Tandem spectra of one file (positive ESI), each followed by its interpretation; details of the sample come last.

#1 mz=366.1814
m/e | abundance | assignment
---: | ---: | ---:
132.0436 | 0.09 | C8H6NO+
139.0855 | 0.09 | C7H11N2O+
165.0654 | 0.24 | C8H9N2O2+
167.0811 | 0.58 | C8H11N2O2+
176.1066 | 1.00 | C11H14NO+
177.1104 | 0.14 | 
179.1529 | 0.10 | C11H19N2+
188.1065 | 0.11 | C12H14NO+
207.1497 | 0.10 | 
235.1437 | 0.44 | C13H19N2O2+
280.1074 | 0.23 | C16H14N3O2+ (C5H10O lost)
310.1914 | 0.28 | C19H24N3O+ (C2O2 lost)
321.1595 | 0.73 | C20H21N2O2+ (CH3NO lost)
322.1633 | 0.18 | 
-> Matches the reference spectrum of Brevianamide A. Formula C21H23N3O3, ion [M+H]+, structure c1cccc2c1NC1(CC34NC(=O)C5(CCCN5C3=O)CC4C1(C)C)C2=O. Belongs to Organoheterocyclic compounds > Azaspirodecane derivatives. RT 183 s.

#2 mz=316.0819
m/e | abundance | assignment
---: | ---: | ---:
179.0337 | 0.06 | C9H7O4+
183.0670 | 0.04 | 
210.0549 | 0.03 | 
224.0699 | 0.11 | C14H10NO2+ (C2H4O4 lost)
238.0492 | 0.08 | C14H8NO3+ (C2H6O3 lost)
252.0659 | 0.13 | 
254.0798 | 0.04 | C15H12NO3+ (CH2O3 lost)
280.0607 | 1.00 | C16H10NO4+ (2 H2O lost)
281.0637 | 0.16 | 
298.0705 | 0.04 | 
-> C16H14NO6+; most likely C16H13NO6 as [M+H]+. No structure assigned. RT 176 s.

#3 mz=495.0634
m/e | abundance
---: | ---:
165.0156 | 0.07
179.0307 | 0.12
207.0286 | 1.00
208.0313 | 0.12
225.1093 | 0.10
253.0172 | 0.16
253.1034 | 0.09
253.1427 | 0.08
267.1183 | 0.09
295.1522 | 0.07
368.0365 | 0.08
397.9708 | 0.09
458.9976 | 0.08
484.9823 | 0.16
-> No annotation. RT 118 s.

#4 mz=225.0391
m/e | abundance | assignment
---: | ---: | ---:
68.9978 | 0.03 | 
123.0434 | 0.04 | C7H7O2+
137.0229 | 0.22 | C7H5O3+ (C3H4O3 lost)
161.0230 | 0.13 | C9H5O3+ (CH2O2 + H2O lost)
165.0177 | 1.00 | C8H5O4+ (C2H4O2 lost)
166.0211 | 0.08 | 
179.0335 | 0.87 | C9H7O4+ (CH2O2 lost)
180.0368 | 0.07 | 
207.0290 | 0.26 | C10H7O5+ (H2O lost)
-> C10H9O6+; most likely C10H8O6 as [M+H]+. No structure assigned. RT 104 s.
Possible structures for C10H8O6 [M+H]+ (probability): Herbaric acid, O=C(O)CC1OC(=O)c2c(O)cc(O)cc21 (0.30); 2,4-Dihydroxy-6-(1,2-dioxopropyl)benzoic acid, CC(=O)C(=O)c1cc(O)cc(O)c1C(=O)O (0.09); not listed (0.61)

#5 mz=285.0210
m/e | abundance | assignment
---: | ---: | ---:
80.0496 | 0.05 | C5H6N+
92.0496 | 0.56 | C6H6N+
93.0530 | 0.04 | 
108.0440 | 1.00 | C6H6NO+
109.0472 | 0.05 | 
110.0586 | 0.06 | 
120.0542 | 0.05 | 
120.0797 | 0.04 | 
130.0159 | 0.13 | C4H5ClN3+
156.0111 | 0.74 | C6H6NO2S+
157.0139 | 0.05 | 
161.0596 | 0.06 | 
207.0655 | 0.32 | 
208.0661 | 0.04 | 
-> Formula C10H9ClN4O2S, ion [M+H]+. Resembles Sulfachloropyridazine (Nc1ccc(S(=O)(=O)Nc2ccc(Cl)nn2)cc1) but not peak for peak; possibly an isomer. Compound class: Benzene and substituted derivatives. RT 162 s.

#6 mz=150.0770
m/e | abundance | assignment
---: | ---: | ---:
82.0395 | 0.03 | C3H4N3+ (C3H4N2 lost)
92.0234 | 0.03 | C4H2N3+ (C2H6N2 lost)
93.0566 | 0.02 | 
96.0544 | 0.10 | C4H6N3+ (C2H2N2 lost)
106.0395 | 0.06 | C5H4N3+ (CH4N2 lost)
108.0421 | 0.20 | C4H4N4+•
109.0478 | 0.07 | 
121.0466 | 0.02 | 
123.0662 | 0.24 | C5H7N4+ (HCN lost)
124.0679 | 0.02 | 
133.0506 | 0.20 | C6H5N4+ (NH3 lost)
134.0456 | 0.04 | C5H4N5+ (CH4 lost)
135.0539 | 0.13 | C5H5N5+•
150.0761 | 1.00 | C6H8N5+ precursor
-> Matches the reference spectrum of 3-methyladenine. Formula C6H7N5, ion [M+H]+, structure Cn1cnc(N)c2ncnc1-2. The isomer Cn1cnc(=N)c2[nH]cnc21 fits about as well. Compound class: Imidazopyrimidines. RT 148 s.

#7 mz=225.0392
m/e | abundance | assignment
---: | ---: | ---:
68.9974 | 0.03 | 
123.0441 | 0.03 | 
137.0225 | 0.18 | C7H5O3+ (C3H4O3 lost)
151.0391 | 0.03 | 
161.0227 | 0.10 | C9H5O3+ (CH2O2 + H2O lost)
165.0179 | 1.00 | C8H5O4+ (C2H4O2 lost)
166.0207 | 0.04 | 
179.0336 | 0.79 | C9H7O4+ (CH2O2 lost)
180.0367 | 0.05 | 
207.0288 | 0.25 | C10H7O5+ (H2O lost)
208.0322 | 0.03 | 
-> C10H9O6+; most likely C10H8O6 as [M+H]+. No structure assigned. RT 102 s.
Possible structures for C10H8O6 [M+H]+ (probability): Herbaric acid, O=C(O)CC1OC(=O)c2c(O)cc(O)cc21 (0.30); 2,4-Dihydroxy-6-(1,2-dioxopropyl)benzoic acid, CC(=O)C(=O)c1cc(O)cc(O)c1C(=O)O (0.09); not listed (0.61)

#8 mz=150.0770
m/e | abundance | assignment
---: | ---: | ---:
69.0435 | 0.03 | 
77.0398 | 0.02 | 
82.0423 | 0.04 | 
93.0579 | 0.02 | 
96.0562 | 0.07 | C4H6N3+ (C2H2N2 lost)
106.0391 | 0.02 | C5H4N3+ (CH4N2 lost)
108.0426 | 0.24 | C4H4N4+•
109.0497 | 0.08 | C4H5N4+ (C2H3N lost)
110.0358 | 0.02 | 
123.0656 | 0.24 | C5H7N4+ (HCN lost)
133.0506 | 0.15 | C6H5N4+ (NH3 lost)
134.0452 | 0.05 | C5H4N5+ (CH4 lost)
135.0509 | 0.08 | 
150.0771 | 1.00 | C6H8N5+ precursor
-> Neutral formula C6H7N5 ([M+H]+); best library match 3-methyladenine, SMILES Cn1cnc(N)c2ncnc1-2. Ambiguous: Cn1cnc(=N)c2[nH]cnc21 fits too. (Organoheterocyclic compounds / Imidazopyrimidines). RT 151 s.

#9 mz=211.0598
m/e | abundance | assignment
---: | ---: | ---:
91.0540 | 0.05 | C7H7+
119.0487 | 0.22 | C8H7O+ (C2H4O4 lost)
123.0436 | 0.04 | 
137.0593 | 0.16 | C8H9O2+ (C2H2O3 lost)
147.0437 | 0.13 | C9H7O2+ (CH2O2 + H2O lost)
150.0308 | 0.14 | C8H6O3+•
151.0380 | 0.06 | C8H7O3+ (C2H4O2 lost)
165.0544 | 1.00 | C9H9O3+ (CH2O2 lost)
166.0577 | 0.08 | 
193.0496 | 0.10 | C10H9O4+ (H2O lost)
-> C10H11O5+; most likely C10H10O5 as [M+H]+. No structure assigned. Class: Benzene and substituted derivatives. RT 157 s.

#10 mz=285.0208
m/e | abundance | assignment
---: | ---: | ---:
92.0493 | 0.78 | C6H6N+ (piece *c1ccc(N)cc1)
93.0519 | 0.06 | 
108.0439 | 1.00 | C6H6NO+
109.0473 | 0.10 | 
110.0595 | 0.07 | C6H8NO+
120.0550 | 0.07 | C6H6N3+
130.0158 | 0.13 | C4H5ClN3+ (piece *Nc1ccc(Cl)nn1)
156.0110 | 0.79 | C6H6NO2S+ (piece *S(=O)(=O)c1ccc(N)cc1)
157.0144 | 0.05 | 
158.0075 | 0.03 | 
-> [M+H]+ of Sulfachloropyridazine (C10H9ClN4O2S); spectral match. Nc1ccc(S(=O)(=O)Nc2ccc(Cl)nn2)cc1. Class: Benzenoids / Benzene and substituted derivatives. RT 169 s.

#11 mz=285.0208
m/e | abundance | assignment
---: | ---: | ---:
92.0490 | 0.65 | C6H6N+
93.0528 | 0.04 | 
108.0443 | 1.00 | C6H6NO+
109.0475 | 0.06 | 
110.0601 | 0.10 | C6H8NO+
123.0802 | 0.04 | 
125.0705 | 0.39 | 
130.0157 | 0.15 | C4H5ClN3+
132.0436 | 0.04 | 
153.0656 | 0.05 | 
156.0116 | 0.81 | C6H6NO2S+
157.0141 | 0.05 | 
174.0601 | 0.03 | 
195.0768 | 0.10 | 
-> Level 3: C10H9ClN4O2S | [M+H]+ | Sulfachloropyridazine or isomer | Nc1ccc(S(=O)(=O)Nc2ccc(Cl)nn2)cc1. Compound class: Benzenoids / Benzene and substituted derivatives. RT 166 s.

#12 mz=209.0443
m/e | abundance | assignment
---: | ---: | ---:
68.9970 | 0.13 | C3HO2+
95.0482 | 0.10 | C6H7O+
107.0495 | 0.22 | C7H7O+
121.0281 | 0.24 | C7H5O2+ (C3H4O3 lost)
135.0433 | 1.00 | C8H7O2+ (C2H2O3 lost)
137.0225 | 0.22 | C7H5O3+ (C3H4O2 lost)
147.0434 | 0.09 | C9H7O2+ (CH2O3 lost)
163.0381 | 0.89 | C9H7O3+ (CH2O2 lost)
165.0186 | 0.30 | C8H5O4+ (C2H4O lost)
165.0546 | 0.27 | C9H9O3+ (CO2 lost)
166.0252 | 0.09 | 
167.0332 | 0.31 | C8H7O4+ (C2H2O lost)
179.0320 | 0.08 | 
191.0339 | 0.39 | C10H7O4+ (H2O lost)
-> Ion formula C10H9O5+; adduct and structure open. RT 89 s.

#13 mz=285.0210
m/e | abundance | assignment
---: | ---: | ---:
65.0391 | 0.04 | C5H5+
92.0493 | 0.73 | C6H6N+ (piece *c1ccc(N)cc1)
93.0529 | 0.03 | 
108.0440 | 1.00 | C6H6NO+
109.0469 | 0.06 | 
110.0599 | 0.07 | C6H8NO+
120.0543 | 0.03 | C6H6N3+
125.0703 | 0.17 | 
130.0162 | 0.13 | C4H5ClN3+ (piece *Nc1ccc(Cl)nn1)
153.0677 | 0.03 | 
156.0110 | 0.84 | C6H6NO2S+ (piece *S(=O)(=O)c1ccc(N)cc1)
157.0129 | 0.05 | 
158.0079 | 0.03 | 
195.0756 | 0.06 | 
-> [M+H]+, C10H9ClN4O2S, Nc1ccc(S(=O)(=O)Nc2ccc(Cl)nn2)cc1, Sulfachloropyridazine [level 2]. (Benzenoids / Benzene and substituted derivatives). RT 167 s.

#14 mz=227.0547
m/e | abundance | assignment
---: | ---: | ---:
107.0491 | 0.08 | C7H7O+
121.0272 | 0.12 | C7H5O2+
135.0436 | 0.57 | C8H7O2+ (C2H4O4 lost)
137.0227 | 0.10 | C7H5O3+ (C3H6O3 lost)
163.0390 | 1.00 | C9H7O3+ (CH2O2 + H2O lost)
165.0178 | 0.31 | C8H5O4+ (C2H6O2 lost)
165.0541 | 0.08 | C9H9O3+ (CH2O3 lost)
166.0224 | 0.07 | 
167.0334 | 0.31 | C8H7O4+ (C2H4O2 lost)
179.0338 | 0.25 | C9H7O4+ (CH4O2 lost)
181.0488 | 0.13 | C9H9O4+ (CH2O2 lost)
191.0340 | 0.46 | C10H7O4+ (2 H2O lost)
207.0282 | 0.06 | 
209.0443 | 0.17 | C10H9O5+ (H2O lost)
-> C10H11O6+; most likely C10H10O6 as [M+H]+. No structure assigned. RT 89 s.

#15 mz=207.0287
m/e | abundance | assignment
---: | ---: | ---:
68.9969 | 0.09 | C3HO2+
81.0326 | 0.05 | 
120.0435 | 0.08 | 
123.0416 | 0.10 | 
137.0216 | 0.29 | 
151.0382 | 0.05 | C8H7O3+ (C2O2 lost)
161.0232 | 0.18 | C9H5O3+ (CH2O2 lost)
163.0404 | 0.07 | 
164.0513 | 0.05 | 
165.0175 | 1.00 | C8H5O4+ (C2H2O lost)
165.0546 | 0.05 | 
166.0158 | 0.05 | 
179.0331 | 0.35 | C9H7O4+ (CO lost)
180.0360 | 0.07 | 
-> Ion formula C10H7O5+; adduct and structure open. May be an in-source fragment. RT 136 s.

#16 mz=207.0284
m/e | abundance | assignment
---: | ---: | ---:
68.9972 | 0.30 | C3HO2+
81.0345 | 0.09 | 
105.0340 | 0.04 | C7H5O+
123.0431 | 0.09 | C7H7O2+ (C3O3 lost)
133.0515 | 0.04 | 
136.0159 | 0.11 | C7H4O3+•
137.0236 | 0.52 | C7H5O3+ (C3H2O2 lost)
151.0391 | 0.04 | C8H7O3+ (C2O2 lost)
161.0231 | 0.26 | C9H5O3+ (CH2O2 lost)
165.0172 | 1.00 | C8H5O4+ (C2H2O lost)
166.0198 | 0.09 | 
167.0225 | 0.07 | 
179.0350 | 0.69 | 
207.0304 | 0.06 | C10H7O5+ precursor
-> Ion formula C10H7O5+; adduct and structure open. RT 132 s.
Possible structures for C10H6O5 [M+H]+ (probability): 2,5,7-Trihydroxy-1,4-naphthoquinone, O=C1C(O)=CC(=O)c2c(O)cc(O)cc21 (0.15); 5,8-dihydroxynaphthalene-1,2,4-trione, O=C1CC(=O)c2c(O)ccc(O)c2C1=O (0.14); 4,6,8-trihydroxynaphthalene-1,2-dione, O=C1C=C(O)c2cc(O)cc(O)c2C1=O (0.09); not listed (0.62)

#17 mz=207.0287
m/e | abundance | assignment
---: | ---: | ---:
68.9968 | 0.15 | C3HO2+
81.0345 | 0.04 | 
95.0499 | 0.04 | 
105.0326 | 0.05 | C7H5O+
123.0440 | 0.08 | C7H7O2+ (C3O3 lost)
136.0154 | 0.07 | 
137.0227 | 0.39 | C7H5O3+ (C3H2O2 lost)
161.0243 | 0.28 | 
163.0382 | 0.04 | C9H7O3+ (CO2 lost)
165.0181 | 1.00 | C8H5O4+ (C2H2O lost)
166.0219 | 0.07 | 
179.0339 | 0.59 | C9H7O4+ (CO lost)
180.0398 | 0.07 | 
207.0285 | 0.04 | C10H7O5+ precursor
-> Ion formula C10H7O5+; adduct and structure open. RT 96 s.

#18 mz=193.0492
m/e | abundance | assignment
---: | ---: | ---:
91.0540 | 0.18 | C7H7+
119.0486 | 0.49 | C8H7O+ (C2H2O3 lost)
121.0772 | 0.09 | 
122.0368 | 0.15 | C7H6O2+•
122.0846 | 0.12 | 
123.0911 | 0.19 | 
137.0601 | 0.23 | C8H9O2+ (C2O2 lost)
147.0435 | 0.36 | C9H7O2+ (CH2O2 lost)
148.0476 | 0.10 | 
149.1075 | 0.58 | 
150.0308 | 0.61 | C8H6O3+•
151.0385 | 0.16 | C8H7O3+ (C2H2O lost)
165.0543 | 1.00 | C9H9O3+ (CO lost)
166.0575 | 0.12 | 
-> Ion formula C10H9O4+; adduct and structure open. Another ion of the same compound would help confirm this. RT 153 s.

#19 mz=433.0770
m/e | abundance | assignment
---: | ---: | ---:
163.0393 | 0.17 | C9H7O3+
165.0182 | 0.16 | C8H5O4+
179.0334 | 1.00 | C9H7O4+
180.0370 | 0.10 | 
181.0486 | 0.13 | C9H9O4+
191.0333 | 0.27 | C10H7O4+
193.0495 | 0.17 | C10H9O4+
207.0285 | 0.96 | C10H7O5+
208.0335 | 0.12 | 
209.0448 | 0.24 | C10H9O5+
285.0387 | 0.57 | C15H9O6+
286.0420 | 0.09 | 
327.0491 | 0.09 | C17H11O7+
355.0482 | 0.16 | 
-> Ion formula C20H17O11+; adduct and structure open. RT 168 s.

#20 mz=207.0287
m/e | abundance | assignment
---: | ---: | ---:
68.9972 | 0.12 | C3HO2+
81.0335 | 0.07 | 
105.0336 | 0.04 | 
108.0210 | 0.06 | 
123.0462 | 0.03 | 
133.0278 | 0.04 | C8H5O2+ (C2H2O3 lost)
137.0233 | 0.32 | C7H5O3+ (C3H2O2 lost)
161.0235 | 0.17 | C9H5O3+ (CH2O2 lost)
165.0177 | 1.00 | C8H5O4+ (C2H2O lost)
166.0205 | 0.07 | 
179.0331 | 0.52 | C9H7O4+ (CO lost)
180.0351 | 0.07 | 
189.0154 | 0.04 | 
207.0279 | 0.05 | C10H7O5+ precursor
-> Ion formula C10H7O5+; adduct and structure open. RT 95 s.
Possible structures for C10H6O5 [M+H]+ (probability): 2,5,7-Trihydroxy-1,4-naphthoquinone, O=C1C(O)=CC(=O)c2c(O)cc(O)cc21 (0.15); 5,8-dihydroxynaphthalene-1,2,4-trione, O=C1CC(=O)c2c(O)ccc(O)c2C1=O (0.14); 4,6,8-trihydroxynaphthalene-1,2-dione, O=C1C=C(O)c2cc(O)cc(O)c2C1=O (0.09); not listed (0.62)

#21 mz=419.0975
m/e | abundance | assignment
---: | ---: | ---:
135.0435 | 0.07 | C8H7O2+
163.0386 | 1.00 | C9H7O3+
164.0417 | 0.10 | 
165.0535 | 0.09 | C9H9O3+
191.0337 | 0.25 | C10H7O4+
192.0399 | 0.10 | 
193.0476 | 0.07 | 
207.0284 | 0.08 | C10H7O5+
271.0596 | 0.09 | C15H11O5+
295.0597 | 0.05 | C17H11O5+
299.0558 | 0.10 | 
313.0695 | 0.08 | C17H13O6+
341.0652 | 0.17 | C18H13O7+ (C2H6O3 lost)
342.0691 | 0.04 | 
-> Ion formula C20H19O10+; adduct and structure open. RT 177 s.

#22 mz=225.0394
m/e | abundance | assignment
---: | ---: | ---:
123.0432 | 0.04 | C7H7O2+
136.0148 | 0.03 | 
137.0227 | 0.20 | C7H5O3+ (C3H4O3 lost)
161.0228 | 0.14 | C9H5O3+ (CH2O2 + H2O lost)
165.0177 | 1.00 | C8H5O4+ (C2H4O2 lost)
166.0210 | 0.06 | 
179.0334 | 0.80 | C9H7O4+ (CH2O2 lost)
180.0376 | 0.06 | 
207.0287 | 0.26 | C10H7O5+ (H2O lost)
-> C10H9O6+; most likely C10H8O6 as [M+H]+. No structure assigned. RT 110 s.
Possible structures for C10H8O6 [M+H]+ (probability): Herbaric acid, O=C(O)CC1OC(=O)c2c(O)cc(O)cc21 (0.30); 2,4-Dihydroxy-6-(1,2-dioxopropyl)benzoic acid, CC(=O)C(=O)c1cc(O)cc(O)c1C(=O)O (0.09); not listed (0.61)

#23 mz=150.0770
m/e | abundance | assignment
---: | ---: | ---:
81.0718 | 0.01 | 
82.0408 | 0.02 | 
92.0257 | 0.02 | 
93.0285 | 0.03 | 
94.0395 | 0.06 | C4H4N3+ (C2H4N2 lost)
96.0559 | 0.11 | C4H6N3+ (C2H2N2 lost)
106.0394 | 0.04 | C5H4N3+ (CH4N2 lost)
108.0429 | 0.22 | C4H4N4+•
109.0498 | 0.07 | C4H5N4+ (C2H3N lost)
123.0655 | 0.39 | C5H7N4+ (HCN lost)
133.0497 | 0.19 | C6H5N4+ (NH3 lost)
134.0464 | 0.04 | C5H4N5+ (CH4 lost)
135.0535 | 0.11 | C5H5N5+•
150.0771 | 1.00 | C6H8N5+ precursor
-> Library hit: 3-methyladenine; C6H7N5; [M+H]+; Cn1cnc(N)c2ncnc1-2. Alternative with the same formula: Cn1cnc(=N)c2[nH]cnc21. (Imidazopyrimidines). RT 153 s.

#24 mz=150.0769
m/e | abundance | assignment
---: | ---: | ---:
77.0408 | 0.02 | 
82.0410 | 0.05 | 
92.0222 | 0.02 | 
93.0314 | 0.02 | 
96.0552 | 0.06 | C4H6N3+ (C2H2N2 lost)
106.0382 | 0.04 | 
108.0421 | 0.26 | C4H4N4+•
109.0492 | 0.07 | 
123.0661 | 0.36 | C5H7N4+ (HCN lost)
124.0652 | 0.03 | 
133.0499 | 0.22 | C6H5N4+ (NH3 lost)
134.0470 | 0.06 | 
135.0540 | 0.13 | C5H5N5+•
150.0773 | 1.00 | C6H8N5+ precursor
-> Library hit: 3-methyladenine; C6H7N5; [M+H]+; Cn1cnc(N)c2ncnc1-2. The spectrum does not separate it from Cn1cnc(=N)c2[nH]cnc21. (Organoheterocyclic compounds / Imidazopyrimidines). RT 150 s.

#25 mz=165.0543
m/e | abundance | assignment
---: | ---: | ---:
68.9976 | 0.11 | C3HO2+ (C6H8O lost)
91.0541 | 0.85 | C7H7+ (C2H2O3 lost)
94.0390 | 0.07 | 
95.0480 | 0.11 | C6H7O+ (C3H2O2 lost)
107.0486 | 0.13 | C7H7O+ (C2H2O2 lost)
109.0598 | 0.11 | 
119.0483 | 0.94 | C8H7O+ (CH2O2 lost)
123.0440 | 0.22 | C7H7O2+ (C2H2O lost)
137.0593 | 0.28 | C8H9O2+ (CO lost)
147.0448 | 0.53 | 
150.0309 | 0.22 | C8H6O3+•
151.0342 | 0.07 | 
163.0794 | 0.11 | 
165.0554 | 1.00 | C9H9O3+ precursor
-> Ion formula C9H9O3+; adduct and structure open. Class: Cinnamic acids and derivatives. RT 155 s.

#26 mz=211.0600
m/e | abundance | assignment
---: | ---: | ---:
91.0542 | 0.07 | C7H7+
119.0486 | 0.23 | C8H7O+ (C2H4O4 lost)
123.0434 | 0.05 | C7H7O2+ (C3H4O3 lost)
137.0592 | 0.15 | C8H9O2+ (C2H2O3 lost)
147.0437 | 0.15 | C9H7O2+ (CH2O2 + H2O lost)
150.0304 | 0.16 | C8H6O3+•
151.0378 | 0.06 | C8H7O3+ (C2H4O2 lost)
165.0543 | 1.00 | C9H9O3+ (CH2O2 lost)
166.0576 | 0.09 | 
193.0493 | 0.08 | C10H9O4+ (H2O lost)
-> C10H11O5+; most likely C10H10O5 as [M+H]+. No structure assigned. Class: Benzene and substituted derivatives. RT 160 s.

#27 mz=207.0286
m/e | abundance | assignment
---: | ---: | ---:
68.9974 | 0.08 | C3HO2+
81.0341 | 0.05 | 
105.0340 | 0.04 | 
108.0200 | 0.08 | 
123.0438 | 0.11 | C7H7O2+ (C3O3 lost)
136.0145 | 0.08 | 
137.0221 | 0.28 | C7H5O3+ (C3H2O2 lost)
161.0220 | 0.18 | C9H5O3+ (CH2O2 lost)
165.0180 | 1.00 | C8H5O4+ (C2H2O lost)
166.0216 | 0.03 | 
179.0337 | 0.44 | C9H7O4+ (CO lost)
207.0273 | 0.03 | C10H7O5+ precursor
-> Ion formula C10H7O5+; adduct and structure open. RT 98 s.
Possible structures for C10H6O5 [M+H]+ (probability): 2,5,7-Trihydroxy-1,4-naphthoquinone, O=C1C(O)=CC(=O)c2c(O)cc(O)cc21 (0.15); 5,8-dihydroxynaphthalene-1,2,4-trione, O=C1CC(=O)c2c(O)ccc(O)c2C1=O (0.14); 4,6,8-trihydroxynaphthalene-1,2-dione, O=C1C=C(O)c2cc(O)cc(O)c2C1=O (0.09); not listed (0.62)

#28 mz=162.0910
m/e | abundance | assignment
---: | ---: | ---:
91.0537 | 1.00 | C7H7+ (C3H5NO lost)
105.0414 | 0.13 | 
115.0534 | 0.67 | C9H7+ (CH5NO lost)
116.0541 | 0.22 | 
117.0691 | 0.40 | C9H9+ (CH3NO lost)
118.0642 | 0.41 | C8H8N+ (C2H4O lost)
119.0504 | 0.22 | 
119.0723 | 0.18 | C8H9N+•
134.0954 | 0.31 | C9H12N+ (CO lost)
144.0808 | 0.24 | C10H10N+ (H2O lost)
146.0599 | 0.99 | C9H8NO+ (CH4 lost)
147.0667 | 0.58 | C9H9NO+•
155.0617 | 0.11 | 
162.0912 | 0.22 | C10H12NO+ precursor
-> Ion formula C10H12NO+; adduct and structure open. RT 163 s.

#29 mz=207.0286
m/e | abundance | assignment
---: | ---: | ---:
68.9977 | 0.12 | C3HO2+
81.0342 | 0.05 | 
95.0480 | 0.04 | 
105.0348 | 0.03 | 
108.0189 | 0.08 | 
123.0443 | 0.08 | C7H7O2+ (C3O3 lost)
136.0146 | 0.04 | 
137.0234 | 0.27 | C7H5O3+ (C3H2O2 lost)
161.0229 | 0.17 | C9H5O3+ (CH2O2 lost)
165.0181 | 1.00 | C8H5O4+ (C2H2O lost)
166.0229 | 0.08 | 
179.0332 | 0.43 | C9H7O4+ (CO lost)
-> Ion formula C10H7O5+; adduct and structure open. RT 100 s.
Possible structures for C10H6O5 [M+H]+ (probability): 2,5,7-Trihydroxy-1,4-naphthoquinone, O=C1C(O)=CC(=O)c2c(O)cc(O)cc21 (0.15); 5,8-dihydroxynaphthalene-1,2,4-trione, O=C1CC(=O)c2c(O)ccc(O)c2C1=O (0.14); 4,6,8-trihydroxynaphthalene-1,2-dione, O=C1C=C(O)c2cc(O)cc(O)c2C1=O (0.09); not listed (0.62)

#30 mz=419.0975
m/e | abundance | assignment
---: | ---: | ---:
135.0434 | 0.08 | C8H7O2+
163.0386 | 1.00 | C9H7O3+
164.0423 | 0.09 | 
165.0538 | 0.10 | C9H9O3+
191.0338 | 0.25 | C10H7O4+
192.0408 | 0.09 | 
193.0485 | 0.07 | C10H9O4+
207.0289 | 0.05 | C10H7O5+
271.0599 | 0.09 | C15H11O5+
295.0613 | 0.04 | 
299.0553 | 0.09 | 
313.0698 | 0.08 | C17H13O6+
341.0656 | 0.16 | C18H13O7+ (C2H6O3 lost)
342.0698 | 0.03 | 
-> Ion formula C20H19O10+; adduct and structure open. RT 175 s.

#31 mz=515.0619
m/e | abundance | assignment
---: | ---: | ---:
146.0602 | 0.07 | 
165.0182 | 0.11 | 
179.0337 | 0.17 | 
207.0287 | 1.00 | 
208.0335 | 0.13 | 
241.0058 | 0.33 | 
243.0066 | 0.36 | 
245.0054 | 0.15 | 
255.0080 | 0.11 | 
257.0070 | 0.07 | 
261.0174 | 0.07 | 
273.0204 | 0.40 | 
275.0159 | 0.25 | 
407.0227 | 0.09 | C9H13ClFN4O11+
-> Formula only (level 4): C13H18ClF3N4O12, [M+H]+. RT 163 s.

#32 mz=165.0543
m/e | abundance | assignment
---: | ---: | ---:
68.9963 | 0.09 | C3HO2+ (C6H8O lost)
79.0555 | 0.07 | 
91.0538 | 0.65 | C7H7+ (C2H2O3 lost)
94.0409 | 0.09 | C6H6O+•
105.0442 | 0.11 | 
107.0723 | 0.16 | 
119.0486 | 0.76 | C8H7O+ (CH2O2 lost)
120.0501 | 0.10 | 
123.0438 | 0.09 | C7H7O2+ (C2H2O lost)
137.0576 | 0.18 | 
147.0448 | 0.44 | 
148.0460 | 0.07 | 
150.0303 | 0.22 | C8H6O3+•
165.0542 | 1.00 | C9H9O3+ precursor
-> Ion formula C9H9O3+; adduct and structure open. May be an in-source fragment. RT 159 s.

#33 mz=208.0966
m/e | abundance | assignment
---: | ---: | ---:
91.0541 | 0.11 | C7H7+
109.0637 | 0.05 | C7H9O+ (C4H5NO2 lost)
119.0487 | 0.24 | C8H7O+ (C3H7NO2 lost)
123.0442 | 0.06 | C7H7O2+ (C4H7NO lost)
133.0655 | 0.05 | 
135.0450 | 0.06 | 
137.0586 | 0.22 | C8H9O2+ (C3H5NO lost)
147.0437 | 0.13 | C9H7O2+ (C2H7NO lost)
150.0320 | 0.18 | 
151.0384 | 0.13 | C8H7O3+ (C3H7N lost)
161.0592 | 0.23 | C10H9O2+ (CH5NO lost)
163.0401 | 0.04 | 
165.0542 | 1.00 | C9H9O3+ (C2H5N lost)
193.0479 | 0.06 | 
-> Ion formula C11H14NO3+; adduct and structure open. RT 160 s.

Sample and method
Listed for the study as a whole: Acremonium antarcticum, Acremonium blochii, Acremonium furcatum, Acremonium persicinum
Mass spectrometer: impact HD
Preparation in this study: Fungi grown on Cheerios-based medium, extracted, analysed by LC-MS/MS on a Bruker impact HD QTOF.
Medium: Cheerios-based medium
Method: LC-MS/MS, Bruker impact HD
Data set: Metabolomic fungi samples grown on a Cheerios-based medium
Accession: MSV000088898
